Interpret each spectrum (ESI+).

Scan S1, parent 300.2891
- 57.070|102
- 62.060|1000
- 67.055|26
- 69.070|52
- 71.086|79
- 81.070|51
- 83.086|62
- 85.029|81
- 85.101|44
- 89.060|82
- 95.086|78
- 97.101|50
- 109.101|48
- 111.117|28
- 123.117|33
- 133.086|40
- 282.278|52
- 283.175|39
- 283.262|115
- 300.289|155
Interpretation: Neutral formula C18H37NO2 ([M+H]+); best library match Palmitoylethanolamide, SMILES CCCCCCCCCCCCCCCC(=O)NCCO. In shorthand, NAE 16:0. Branching and double-bond position are not determined by this spectrum. Class: Organic acids and derivatives > Carboximidic acids and derivatives. RT = 332 s.
Fragment ions: 300.289 precursor | 283.262 C18H35O2+ (loss of NH3) | 282.278 C18H36NO+ (loss of H2O) | 123.117 C9H15+ | 111.117 C8H15+ | 109.101 C8H13+ | 97.101 C7H13+ | 95.086 C7H11+ | 85.101 C6H13+ | 83.086 C6H11+ | 81.070 C6H9+ | 71.086 C5H11+ | 69.070 C5H9+ | 62.060 C2H8NO+ | 57.070 C4H9+

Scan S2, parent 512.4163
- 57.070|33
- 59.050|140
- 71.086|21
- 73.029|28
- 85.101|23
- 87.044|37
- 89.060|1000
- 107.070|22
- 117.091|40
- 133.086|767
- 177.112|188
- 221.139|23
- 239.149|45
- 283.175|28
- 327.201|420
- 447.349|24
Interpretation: C26H58NO8+; most likely C26H54O8 as [M+NH4]+. No structure assigned. Class: Organooxygen compounds. RT = 327 s.
Fragment ions: 327.201 C14H31O8+ | 239.149 C10H23O6+ | 177.112 C8H17O4+ | 133.086 C6H13O3+ | 117.091 C6H13O2+ | 89.060 C4H9O2+ | 59.050 C3H7O+
Possible structures for C26H54O8 [M+NH4]+ (probability): 0.30 Dodecylheptaglycol, CCCCCCCCCCCCOCCOCCOCCOCCOCCOCCOCCO | 0.05 CCCCCCCCCCC(C)OCCOCCOCCOCCOCCOCCOCCO (in silico) | 0.65 not listed

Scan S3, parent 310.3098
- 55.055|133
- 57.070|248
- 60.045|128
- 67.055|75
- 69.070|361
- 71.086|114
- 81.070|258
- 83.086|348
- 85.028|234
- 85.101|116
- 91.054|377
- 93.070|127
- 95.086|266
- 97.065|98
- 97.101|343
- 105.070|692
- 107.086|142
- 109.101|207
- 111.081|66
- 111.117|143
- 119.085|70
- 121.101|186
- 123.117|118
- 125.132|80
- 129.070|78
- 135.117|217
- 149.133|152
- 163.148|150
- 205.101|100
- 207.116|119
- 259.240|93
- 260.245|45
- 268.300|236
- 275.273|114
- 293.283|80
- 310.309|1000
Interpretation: Tentative composition C20H40NO+. RT = 327 s.
Fragment ions: 310.309 precursor | 293.283 C20H37O+ (loss of NH3) | 275.273 C20H35+ (loss of H2O + NH3) | 268.300 C18H38N+ (loss of C2H2O) | 163.148 C12H19+ | 149.133 C11H17+ | 135.117 C10H15+ | 125.132 C9H17+ | 123.117 C9H15+ | 121.101 C9H13+ | 119.085 C9H11+ | 111.117 C8H15+ | 111.081 C7H11O+ | 109.101 C8H13+ | 107.086 C8H11+ | 105.070 C8H9+ | 97.101 C7H13+ | 97.065 C6H9O+ | 95.086 C7H11+ | 93.070 C7H9+ | 91.054 C7H7+ | 85.101 C6H13+ | 83.086 C6H11+ | 81.070 C6H9+ | 71.086 C5H11+ | 69.070 C5H9+ | 67.055 C5H7+ | 60.045 C2H6NO+ | 57.070 C4H9+ | 55.055 C4H7+

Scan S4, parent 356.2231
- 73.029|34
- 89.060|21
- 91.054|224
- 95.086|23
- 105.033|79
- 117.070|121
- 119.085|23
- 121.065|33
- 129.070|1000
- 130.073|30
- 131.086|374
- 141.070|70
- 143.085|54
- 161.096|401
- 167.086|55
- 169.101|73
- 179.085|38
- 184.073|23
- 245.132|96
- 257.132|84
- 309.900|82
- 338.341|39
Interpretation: C22H30NO3+; most likely C22H26O3 as [M+NH4]+. No structure assigned. RT = 326 s.
Fragment ions: 257.132 C20H17+ (loss of C2H13NO3) | 245.132 C19H17+ | 169.101 C13H13+ | 167.086 C13H11+ | 161.096 C11H13O+ | 143.085 C11H11+ | 141.070 C11H9+ | 131.086 C10H11+ | 129.070 C10H9+ | 117.070 C9H9+ | 105.033 C7H5O+ | 91.054 C7H7+

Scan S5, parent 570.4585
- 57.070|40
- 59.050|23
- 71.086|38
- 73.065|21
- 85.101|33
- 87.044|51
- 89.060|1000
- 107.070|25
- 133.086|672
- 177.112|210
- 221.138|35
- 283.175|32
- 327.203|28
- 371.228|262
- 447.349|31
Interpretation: C29H64NO9+; most likely C29H60O9 as [M+NH4]+. No structure assigned. Class: Organooxygen compounds. RT = 334 s.
Fragment ions: 371.228 C16H35O9+ | 177.112 C8H17O4+ | 133.086 C6H13O3+ | 89.060 C4H9O2+ | 87.044 C4H7O2+ | 57.070 C4H9+
Possible structures for C29H60O9 [M+NH4]+ (probability): 0.26 CCCCCCCCCCCC(C)OCCOCCOCCOCCOCCOCCOCCOCCO | 0.14 CCCCCCCCCCCCCOCCOCCOCCOCCOCCOCCOCCOCCO | 0.04 CCCCCCCCCCC(CC)OCCOCCOCCOCCOCCOCCOCCOCCO (in silico) | 0.03 CCCCCCC(CCCCCC)OCCOCCOCCOCCOCCOCCOCCOCCO (in silico) | 0.53 not listed

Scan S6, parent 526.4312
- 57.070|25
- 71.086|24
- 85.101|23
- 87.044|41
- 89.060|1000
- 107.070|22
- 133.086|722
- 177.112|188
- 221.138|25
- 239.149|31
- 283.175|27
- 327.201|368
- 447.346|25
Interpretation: C27H60NO8+; most likely C27H56O8 as [M+NH4]+. No structure assigned. Class: Organooxygen compounds. RT = 334 s.
Fragment ions: 327.201 C14H31O8+ | 87.044 C4H7O2+
Possible structures for C27H56O8 [M+NH4]+ (probability): 0.18 CCCCCCCCCCCCCOCCOCCOCCOCCOCCOCCOCCO | 0.06 CCCCCCCCCCCC(C)OCCOCCOCCOCCOCCOCCOCCO (in silico) | 0.76 not listed

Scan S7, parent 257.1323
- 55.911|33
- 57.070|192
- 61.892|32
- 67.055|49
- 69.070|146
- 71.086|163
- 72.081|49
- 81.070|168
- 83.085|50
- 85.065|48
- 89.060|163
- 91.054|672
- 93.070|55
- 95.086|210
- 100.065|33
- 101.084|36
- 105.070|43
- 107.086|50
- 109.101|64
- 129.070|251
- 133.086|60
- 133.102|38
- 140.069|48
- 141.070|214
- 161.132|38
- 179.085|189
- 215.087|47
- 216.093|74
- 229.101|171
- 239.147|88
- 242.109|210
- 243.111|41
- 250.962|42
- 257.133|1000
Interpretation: The ion is C20H17+. RT = 328 s.
Fragment ions: 257.133 precursor | 242.109 C19H14+• | 229.101 C18H13+ (loss of C2H4) | 216.093 C17H12+• | 215.087 C17H11+ (loss of C3H6) | 179.085 C14H11+ (loss of C6H6) | 141.070 C11H9+ | 129.070 C10H9+ | 107.086 C8H11+ | 105.070 C8H9+ | 93.070 C7H9+ | 91.054 C7H7+ | 81.070 C6H9+ | 69.070 C5H9+ | 67.055 C5H7+ | 57.070 C4H9+

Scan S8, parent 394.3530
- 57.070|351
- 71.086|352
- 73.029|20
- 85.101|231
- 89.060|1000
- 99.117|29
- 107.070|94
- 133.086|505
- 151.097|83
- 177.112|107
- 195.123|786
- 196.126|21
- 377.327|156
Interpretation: C21H48NO5+; most likely C21H44O5 as [M+NH4]+. No structure assigned. Class: Organooxygen compounds. RT = 333 s.
Fragment ions: 377.327 C21H45O5+ (loss of NH3) | 195.123 C8H19O5+ | 151.097 C6H15O4+ | 107.070 C4H11O3+ | 85.101 C6H13+ | 71.086 C5H11+ | 57.070 C4H9+
Possible structures for C21H44O5 [M+NH4]+ (probability): 0.30 2-[2-[2-(2-tridecoxyethoxy)ethoxy]ethoxy]ethanol, CCCCCCCCCCCCCOCCOCCOCCOCCO | 0.05 2-[2-[2-[2-(11-methyldodecoxy)ethoxy]ethoxy]ethoxy]ethanol, CC(C)CCCCCCCCCCOCCOCCOCCOCCO | 0.65 not listed

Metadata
Organism or sample type: Homo sapiens
Instrument: Q Exactive
Study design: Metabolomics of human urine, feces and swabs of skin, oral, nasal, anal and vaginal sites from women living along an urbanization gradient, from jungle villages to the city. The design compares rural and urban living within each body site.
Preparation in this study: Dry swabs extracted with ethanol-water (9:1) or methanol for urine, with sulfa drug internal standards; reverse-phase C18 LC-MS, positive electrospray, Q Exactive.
Clinical group: healthy
Method: C18 positive ESI, Q Exactive
Material: urine
Extract: methanol
Study: Amerindians UrbanizationGradient
Tags: feces, urine, skin, urban
Accession: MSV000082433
